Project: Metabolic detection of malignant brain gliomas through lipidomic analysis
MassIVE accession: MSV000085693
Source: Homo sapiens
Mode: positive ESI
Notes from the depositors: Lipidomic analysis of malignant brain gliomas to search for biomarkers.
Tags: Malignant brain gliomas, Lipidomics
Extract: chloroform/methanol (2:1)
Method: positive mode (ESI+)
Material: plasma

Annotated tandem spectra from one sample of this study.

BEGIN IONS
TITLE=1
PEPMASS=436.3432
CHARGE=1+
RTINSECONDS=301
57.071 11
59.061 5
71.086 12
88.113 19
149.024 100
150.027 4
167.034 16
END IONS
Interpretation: C26H46NO4+; most likely C26H42O4 as [M+NH4]+. No structure assigned. Likely class: Benzene and substituted derivatives.
Possible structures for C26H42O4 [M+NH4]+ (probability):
Dinonyl phthalate, CCCCCCCCCOC(=O)c1ccccc1C(=O)OCCCCCCCCC, p=0.11
Octyl decyl phthalate, CCCCCCCCCCOC(=O)c1ccccc1C(=O)OCCCCCCCC, p=0.05
1-O-heptyl 2-O-undecyl benzene-1,2-dicarboxylate, CCCCCCCCCCCOC(=O)c1ccccc1C(=O)OCCCCCCC, p=0.04
bis(2-ethylheptyl) benzene-1,2-dicarboxylate, CCCCCC(CC)COC(=O)c1ccccc1C(=O)OCC(CC)CCCCC, p=0.03
other, p=0.77
Peak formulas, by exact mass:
167.034 = C8H7O4+
149.024 = C8H5O3+
71.086 = C5H11+
57.071 = C4H9+

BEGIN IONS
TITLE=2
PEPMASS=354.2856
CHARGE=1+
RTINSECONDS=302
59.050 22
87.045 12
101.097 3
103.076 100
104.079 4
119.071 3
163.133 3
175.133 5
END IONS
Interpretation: C17H40NO6+; most likely C17H36O6 as [M+NH4]+. No structure assigned. Likely class: Organooxygen compounds.
Possible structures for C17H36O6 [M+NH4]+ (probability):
CCCCOCCOCCOCOCCOCCOCCCC, p=0.42
other, p=0.58
Peak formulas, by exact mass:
175.133 = C9H19O3+ (C8H21NO3 lost)
103.076 = C5H11O2+
87.045 = C4H7O2+
59.050 = C3H7O+

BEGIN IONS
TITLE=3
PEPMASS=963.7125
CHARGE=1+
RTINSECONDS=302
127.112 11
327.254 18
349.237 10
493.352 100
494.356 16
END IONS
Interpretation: Ion formula C54H100NaO12+; adduct and structure open. Likely class: Glycerolipids.
Peak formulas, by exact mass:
493.352 = C27H50NaO6+
349.237 = C19H34NaO4+
127.112 = C8H15O+

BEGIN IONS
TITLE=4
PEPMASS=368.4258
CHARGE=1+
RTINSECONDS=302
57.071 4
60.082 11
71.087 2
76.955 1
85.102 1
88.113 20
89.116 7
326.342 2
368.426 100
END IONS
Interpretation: Ion formula C25H54N+; adduct and structure open.
Possible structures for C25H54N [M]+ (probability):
docosyl(trimethyl)azanium, CCCCCCCCCCCCCCCCCCCCCC[N+](C)(C)C, p=0.14
diethyl-icosyl-methylazanium, CCCCCCCCCCCCCCCCCCCC[N+](C)(CC)CC, p=0.05
other, p=0.81
Peak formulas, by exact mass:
368.426 = precursor
88.113 = C5H14N+
85.102 = C6H13+
71.087 = C5H11+
60.082 = C3H10N+
57.071 = C4H9+

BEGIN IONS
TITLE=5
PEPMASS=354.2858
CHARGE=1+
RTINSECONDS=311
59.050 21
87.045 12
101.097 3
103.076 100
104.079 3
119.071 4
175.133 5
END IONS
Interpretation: C17H40NO6+; most likely C17H36O6 as [M+NH4]+. No structure assigned. Likely class: Organooxygen compounds.
Possible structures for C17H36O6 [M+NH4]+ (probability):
CCCCOCCOCCOCOCCOCCOCCCC, p=0.42
other, p=0.58
Peak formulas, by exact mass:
175.133 = C9H19O3+ (C8H21NO3 lost)
103.076 = C5H11O2+
87.045 = C4H7O2+
59.050 = C3H7O+

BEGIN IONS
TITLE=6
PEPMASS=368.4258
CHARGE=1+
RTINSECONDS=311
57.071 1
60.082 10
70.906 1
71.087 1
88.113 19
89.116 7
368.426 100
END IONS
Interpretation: Ion formula C25H54N+; adduct and structure open. Likely class: Organonitrogen compounds.
Possible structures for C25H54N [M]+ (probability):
docosyl(trimethyl)azanium, CCCCCCCCCCCCCCCCCCCCCC[N+](C)(C)C, p=0.14
diethyl-icosyl-methylazanium, CCCCCCCCCCCCCCCCCCCC[N+](C)(CC)CC, p=0.05
other, p=0.81
Peak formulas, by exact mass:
368.426 = precursor
88.113 = C5H14N+
71.087 = C5H11+
60.082 = C3H10N+
57.071 = C4H9+

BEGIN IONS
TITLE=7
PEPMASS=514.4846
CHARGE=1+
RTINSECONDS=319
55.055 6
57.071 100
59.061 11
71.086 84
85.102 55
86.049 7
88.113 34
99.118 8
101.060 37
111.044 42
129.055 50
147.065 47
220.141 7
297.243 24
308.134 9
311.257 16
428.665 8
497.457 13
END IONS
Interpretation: Ion formula C31H64NO4+; adduct and structure open. Likely class: Fatty Acyls.
Peak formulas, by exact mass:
497.457 = C31H61O4+ (NH3 lost)
147.065 = C6H11O4+
129.055 = C6H9O3+
111.044 = C6H7O2+
101.060 = C5H9O2+
99.118 = C7H15+
85.102 = C6H13+
71.086 = C5H11+
57.071 = C4H9+
55.055 = C4H7+

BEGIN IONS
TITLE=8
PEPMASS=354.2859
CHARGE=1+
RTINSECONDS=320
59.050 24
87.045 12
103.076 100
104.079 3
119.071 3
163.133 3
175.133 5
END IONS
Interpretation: C17H40NO6+; most likely C17H36O6 as [M+NH4]+. No structure assigned. Likely class: Organooxygen compounds.
Possible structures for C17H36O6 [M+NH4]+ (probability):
CCCCOCCOCCOCOCCOCCOCCCC, p=0.42
other, p=0.58
Peak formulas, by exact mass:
175.133 = C9H19O3+ (C8H21NO3 lost)
103.076 = C5H11O2+
87.045 = C4H7O2+
59.050 = C3H7O+

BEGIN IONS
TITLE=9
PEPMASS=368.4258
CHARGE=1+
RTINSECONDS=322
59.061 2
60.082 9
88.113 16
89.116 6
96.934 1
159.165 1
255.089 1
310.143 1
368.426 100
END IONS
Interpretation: Ion formula C25H54N+; adduct and structure open. Likely class: Organonitrogen compounds.
Possible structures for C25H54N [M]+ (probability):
docosyl(trimethyl)azanium, CCCCCCCCCCCCCCCCCCCCCC[N+](C)(C)C, p=0.14
diethyl-icosyl-methylazanium, CCCCCCCCCCCCCCCCCCCC[N+](C)(CC)CC, p=0.05
other, p=0.81
Peak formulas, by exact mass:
368.426 = precursor
88.113 = C5H14N+
60.082 = C3H10N+

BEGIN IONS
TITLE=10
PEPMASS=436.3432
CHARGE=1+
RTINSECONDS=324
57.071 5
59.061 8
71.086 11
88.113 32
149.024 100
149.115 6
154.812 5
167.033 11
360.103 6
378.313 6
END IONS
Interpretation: Ion formula C26H46NO4+; adduct and structure open. Likely class: Benzene and substituted derivatives.
Peak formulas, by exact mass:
149.024 = C8H5O3+
71.086 = C5H11+
57.071 = C4H9+

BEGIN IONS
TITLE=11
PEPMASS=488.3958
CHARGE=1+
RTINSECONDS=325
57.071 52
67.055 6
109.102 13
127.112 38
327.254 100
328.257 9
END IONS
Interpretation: Ion formula C27H54NO6+; adduct and structure open. Likely class: Glycerolipids.
Peak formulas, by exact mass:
327.254 = C19H35O4+ (C8H19NO2 lost)
127.112 = C8H15O+
109.102 = C8H13+
67.055 = C5H7+
57.071 = C4H9+

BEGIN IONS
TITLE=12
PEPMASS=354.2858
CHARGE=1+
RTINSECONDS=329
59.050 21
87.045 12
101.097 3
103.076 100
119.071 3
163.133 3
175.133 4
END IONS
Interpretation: C17H40NO6+; most likely C17H36O6 as [M+NH4]+. No structure assigned.
Possible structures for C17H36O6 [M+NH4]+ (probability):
CCCCOCCOCCOCOCCOCCOCCCC, p=0.42
other, p=0.58
Peak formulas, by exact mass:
175.133 = C9H19O3+ (C8H21NO3 lost)
103.076 = C5H11O2+
87.045 = C4H7O2+
59.050 = C3H7O+

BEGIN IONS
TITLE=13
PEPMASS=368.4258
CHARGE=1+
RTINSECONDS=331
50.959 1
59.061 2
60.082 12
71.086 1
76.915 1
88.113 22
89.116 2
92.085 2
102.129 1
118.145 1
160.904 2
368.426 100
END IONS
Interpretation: Ion formula C25H54N+; adduct and structure open. Likely class: Organonitrogen compounds.
Possible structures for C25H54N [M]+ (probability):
docosyl(trimethyl)azanium, CCCCCCCCCCCCCCCCCCCCCC[N+](C)(C)C, p=0.14
diethyl-icosyl-methylazanium, CCCCCCCCCCCCCCCCCCCC[N+](C)(CC)CC, p=0.05
other, p=0.81
Peak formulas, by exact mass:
368.426 = precursor
102.129 = C6H16N+
88.113 = C5H14N+
71.086 = C5H11+
60.082 = C3H10N+

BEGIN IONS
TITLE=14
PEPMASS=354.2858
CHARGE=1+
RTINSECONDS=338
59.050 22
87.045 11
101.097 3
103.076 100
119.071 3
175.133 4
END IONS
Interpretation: C17H40NO6+; most likely C17H36O6 as [M+NH4]+. No structure assigned. Likely class: Organooxygen compounds.
Possible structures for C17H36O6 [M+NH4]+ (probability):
CCCCOCCOCCOCOCCOCCOCCCC, p=0.42
other, p=0.58
Peak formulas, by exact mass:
175.133 = C9H19O3+ (C8H21NO3 lost)
103.076 = C5H11O2+
87.045 = C4H7O2+
59.050 = C3H7O+

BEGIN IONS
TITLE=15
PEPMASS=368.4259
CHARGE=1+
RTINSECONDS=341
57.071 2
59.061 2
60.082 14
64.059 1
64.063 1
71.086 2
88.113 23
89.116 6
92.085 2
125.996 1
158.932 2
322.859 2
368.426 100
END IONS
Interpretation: Ion formula C25H54N+; adduct and structure open.
Possible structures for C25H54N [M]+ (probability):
docosyl(trimethyl)azanium, CCCCCCCCCCCCCCCCCCCCCC[N+](C)(C)C, p=0.14
diethyl-icosyl-methylazanium, CCCCCCCCCCCCCCCCCCCC[N+](C)(CC)CC, p=0.05
other, p=0.81
Peak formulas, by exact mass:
368.426 = precursor
88.113 = C5H14N+
71.086 = C5H11+
60.082 = C3H10N+
57.071 = C4H9+

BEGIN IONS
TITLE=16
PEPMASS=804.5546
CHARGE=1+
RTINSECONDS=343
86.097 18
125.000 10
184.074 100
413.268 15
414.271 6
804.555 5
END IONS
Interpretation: phosphatidylcholine; PC 38:7; C46H78NO8P; [M+H]+.
Peak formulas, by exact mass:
804.555 = precursor
413.268 = C19H42O7P+
184.074 = C5H15NO4P+
125.000 = C2H6O4P+
86.097 = C5H12N+

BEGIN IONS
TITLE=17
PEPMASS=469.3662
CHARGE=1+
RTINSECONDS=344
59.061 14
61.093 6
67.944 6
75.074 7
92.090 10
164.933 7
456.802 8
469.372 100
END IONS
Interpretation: Unassigned.

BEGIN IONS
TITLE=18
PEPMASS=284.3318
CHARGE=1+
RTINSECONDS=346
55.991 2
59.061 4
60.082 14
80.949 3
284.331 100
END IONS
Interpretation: Ion formula C19H42N+; adduct and structure open. Likely class: Organonitrogen compounds.
Peak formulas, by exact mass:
284.331 = precursor
60.082 = C3H10N+

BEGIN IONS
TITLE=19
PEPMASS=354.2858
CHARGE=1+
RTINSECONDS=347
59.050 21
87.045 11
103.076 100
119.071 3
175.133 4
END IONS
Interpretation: C17H40NO6+; most likely C17H36O6 as [M+NH4]+. No structure assigned. Likely class: Organooxygen compounds.
Possible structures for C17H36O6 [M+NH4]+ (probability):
CCCCOCCOCCOCOCCOCCOCCCC, p=0.42
other, p=0.58
Peak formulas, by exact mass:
175.133 = C9H19O3+ (C8H21NO3 lost)
103.076 = C5H11O2+
87.045 = C4H7O2+
59.050 = C3H7O+

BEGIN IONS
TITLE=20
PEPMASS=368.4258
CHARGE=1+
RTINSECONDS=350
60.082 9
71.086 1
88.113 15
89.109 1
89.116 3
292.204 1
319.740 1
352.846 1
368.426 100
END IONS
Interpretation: Ion formula C25H54N+; adduct and structure open.
Possible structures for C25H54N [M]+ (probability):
docosyl(trimethyl)azanium, CCCCCCCCCCCCCCCCCCCCCC[N+](C)(C)C, p=0.14
diethyl-icosyl-methylazanium, CCCCCCCCCCCCCCCCCCCC[N+](C)(CC)CC, p=0.05
other, p=0.81
Peak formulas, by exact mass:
368.426 = precursor
88.113 = C5H14N+
71.086 = C5H11+
60.082 = C3H10N+

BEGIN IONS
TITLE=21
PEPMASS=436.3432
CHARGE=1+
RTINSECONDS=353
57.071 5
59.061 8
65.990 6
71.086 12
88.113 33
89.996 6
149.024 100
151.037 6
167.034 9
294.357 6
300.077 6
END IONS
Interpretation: Ion formula C26H46NO4+; adduct and structure open. Likely class: Benzene and substituted derivatives.
Peak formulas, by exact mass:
167.034 = C8H7O4+
149.024 = C8H5O3+
71.086 = C5H11+
57.071 = C4H9+

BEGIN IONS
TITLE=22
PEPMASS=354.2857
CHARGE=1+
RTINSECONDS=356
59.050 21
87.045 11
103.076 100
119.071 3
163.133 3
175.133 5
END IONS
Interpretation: C17H40NO6+; most likely C17H36O6 as [M+NH4]+. No structure assigned. Likely class: Organooxygen compounds.
Possible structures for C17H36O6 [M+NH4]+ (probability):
CCCCOCCOCCOCOCCOCCOCCCC, p=0.42
other, p=0.58
Peak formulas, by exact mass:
175.133 = C9H19O3+ (C8H21NO3 lost)
103.076 = C5H11O2+
87.045 = C4H7O2+
59.050 = C3H7O+

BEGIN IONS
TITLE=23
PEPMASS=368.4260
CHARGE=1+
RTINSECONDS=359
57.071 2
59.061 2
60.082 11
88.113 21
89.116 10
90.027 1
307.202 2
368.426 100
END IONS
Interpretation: Ion formula C25H54N+; adduct and structure open. Likely class: Organonitrogen compounds.
Possible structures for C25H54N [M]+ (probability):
docosyl(trimethyl)azanium, CCCCCCCCCCCCCCCCCCCCCC[N+](C)(C)C, p=0.14
diethyl-icosyl-methylazanium, CCCCCCCCCCCCCCCCCCCC[N+](C)(CC)CC, p=0.05
other, p=0.81
Peak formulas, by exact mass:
368.426 = precursor
88.113 = C5H14N+
60.082 = C3H10N+
57.071 = C4H9+

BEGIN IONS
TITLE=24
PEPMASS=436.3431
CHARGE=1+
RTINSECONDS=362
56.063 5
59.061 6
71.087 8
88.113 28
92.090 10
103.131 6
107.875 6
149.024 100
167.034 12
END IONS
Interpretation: Ion formula C26H46NO4+; adduct and structure open. Likely class: Benzene and substituted derivatives.
Peak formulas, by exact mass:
167.034 = C8H7O4+
149.024 = C8H5O3+
71.087 = C5H11+

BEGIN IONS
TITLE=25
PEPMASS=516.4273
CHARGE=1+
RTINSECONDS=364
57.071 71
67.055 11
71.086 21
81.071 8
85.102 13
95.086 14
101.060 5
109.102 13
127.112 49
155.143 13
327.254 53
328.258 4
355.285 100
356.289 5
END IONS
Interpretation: C29H58NO6+; most likely C29H54O6 as [M+NH4]+. No structure assigned. Likely class: Glycerolipids.
Peak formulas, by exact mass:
355.285 = C21H39O4+ (C8H19NO2 lost)
327.254 = C19H35O4+ (C10H23NO2 lost)
155.143 = C10H19O+
127.112 = C8H15O+
109.102 = C8H13+
101.060 = C5H9O2+
95.086 = C7H11+
85.102 = C6H13+
81.071 = C6H9+
71.086 = C5H11+
67.055 = C5H7+
57.071 = C4H9+

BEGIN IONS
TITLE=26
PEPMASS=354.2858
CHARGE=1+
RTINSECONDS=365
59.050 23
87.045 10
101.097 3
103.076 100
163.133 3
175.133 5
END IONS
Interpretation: C17H40NO6+; most likely C17H36O6 as [M+NH4]+. No structure assigned. Likely class: Organooxygen compounds.
Possible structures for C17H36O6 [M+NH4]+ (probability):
CCCCOCCOCCOCOCCOCCOCCCC, p=0.42
other, p=0.58
Peak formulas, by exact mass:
175.133 = C9H19O3+ (C8H21NO3 lost)
103.076 = C5H11O2+
87.045 = C4H7O2+
59.050 = C3H7O+

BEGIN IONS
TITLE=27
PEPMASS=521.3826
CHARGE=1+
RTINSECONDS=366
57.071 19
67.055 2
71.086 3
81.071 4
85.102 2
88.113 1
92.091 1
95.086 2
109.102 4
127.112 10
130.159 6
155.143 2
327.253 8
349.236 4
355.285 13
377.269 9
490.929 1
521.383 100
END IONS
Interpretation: C29H54NaO6+; most likely C29H54O6 as [M+Na]+. No structure assigned.
Peak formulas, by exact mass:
521.383 = precursor
377.269 = C21H38NaO4+ (C8H16O2 lost)
349.236 = C19H34NaO4+ (C10H20O2 lost)
327.253 = C17H36NaO4+ (C12H18O2 lost)
155.143 = C10H19O+
127.112 = C8H15O+
109.102 = C8H13+
95.086 = C7H11+
85.102 = C6H13+
81.071 = C6H9+
71.086 = C5H11+
67.055 = C5H7+
57.071 = C4H9+

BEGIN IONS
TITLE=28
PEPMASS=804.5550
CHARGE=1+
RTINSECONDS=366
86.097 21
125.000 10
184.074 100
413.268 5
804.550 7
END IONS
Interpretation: Lipid: PC 38:7 (C46H78NO8P, [M+H]+). Only the total of carbons and double bonds is known.
Peak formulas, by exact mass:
804.550 = precursor
413.268 = C19H42O7P+
184.074 = C5H15NO4P+
125.000 = C2H6O4P+
86.097 = C5H12N+

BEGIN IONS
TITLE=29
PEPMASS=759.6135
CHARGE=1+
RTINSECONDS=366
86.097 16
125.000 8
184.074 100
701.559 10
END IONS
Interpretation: Not annotated.
